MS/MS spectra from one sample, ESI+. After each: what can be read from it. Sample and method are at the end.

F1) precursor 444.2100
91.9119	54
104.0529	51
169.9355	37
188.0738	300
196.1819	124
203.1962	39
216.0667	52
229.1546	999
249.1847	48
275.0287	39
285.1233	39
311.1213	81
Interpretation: No confident match or formula. Retention 218 s.

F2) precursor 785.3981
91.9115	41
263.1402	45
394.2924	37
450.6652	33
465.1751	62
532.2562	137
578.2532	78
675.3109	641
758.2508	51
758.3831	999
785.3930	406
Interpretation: Not annotated. Retention 218 s.

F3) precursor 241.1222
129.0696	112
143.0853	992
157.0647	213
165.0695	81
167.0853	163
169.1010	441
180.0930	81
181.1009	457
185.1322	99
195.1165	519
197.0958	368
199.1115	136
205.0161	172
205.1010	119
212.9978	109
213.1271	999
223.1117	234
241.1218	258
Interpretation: Ion formula C16H17O2+; adduct and structure open. Retention 219 s.
Fragment ions: 129.0696: C10H9+ | 143.0853: C11H11+ | 157.0647: C11H9O+ | 165.0695: C13H9+ | 167.0853: C13H11+ | 169.1010: C13H13+ | 181.1009: C14H13+ | 185.1322: C14H17+ | 195.1165: C15H15+ | 197.0958: C14H13O+ | 199.1115: C14H15O+ | 205.1010: C16H13+ | 213.1271: C15H17O+ | 223.1117: C16H15O+ | 241.1218: precursor

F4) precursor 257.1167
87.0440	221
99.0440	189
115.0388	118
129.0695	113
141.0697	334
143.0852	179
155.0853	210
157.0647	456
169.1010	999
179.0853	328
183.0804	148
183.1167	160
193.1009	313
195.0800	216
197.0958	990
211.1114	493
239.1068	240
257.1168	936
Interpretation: Ion formula C16H17O3+; adduct and structure open. Retention 216 s.
Fragment ions: 87.0440: C4H7O2+ | 99.0440: C5H7O2+ | 115.0388: C5H7O3+ | 129.0695: C10H9+ | 141.0697: C11H9+ | 143.0852: C11H11+ | 155.0853: C12H11+ | 157.0647: C11H9O+ | 169.1010: C13H13+ | 179.0853: C14H11+ | 183.0804: C13H11O+ | 183.1167: C14H15+ | 193.1009: C15H13+ | 195.0800: C14H11O+ | 197.0958: C14H13O+ | 211.1114: C15H15O+ | 239.1068: C16H15O2+ | 257.1168: precursor

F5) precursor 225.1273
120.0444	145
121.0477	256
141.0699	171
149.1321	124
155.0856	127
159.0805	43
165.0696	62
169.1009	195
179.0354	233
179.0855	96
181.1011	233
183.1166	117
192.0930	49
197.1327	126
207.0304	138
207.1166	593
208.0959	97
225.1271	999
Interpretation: Ion formula C16H17O+; adduct and structure open. Retention 219 s.
Fragment ions: 141.0699: C11H9+ | 155.0856: C12H11+ | 159.0805: C11H11O+ | 165.0696: C13H9+ | 169.1009: C13H13+ | 179.0855: C14H11+ | 181.1011: C14H13+ | 183.1166: C14H15+ | 197.1327: C15H17+ | 207.1166: C16H15+ | 225.1271: precursor

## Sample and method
Organism or sample type: Pseudomonas
Mass spectrometer: Q Exactive
Study design: Bioactivity-guided fractionation of a crude Pseudomonas extract. The extract was separated by solid-phase extraction steps and numbered fractions, which were analysed by LC-MS/MS.
Dataset: Fractions Pseudomonas
Repository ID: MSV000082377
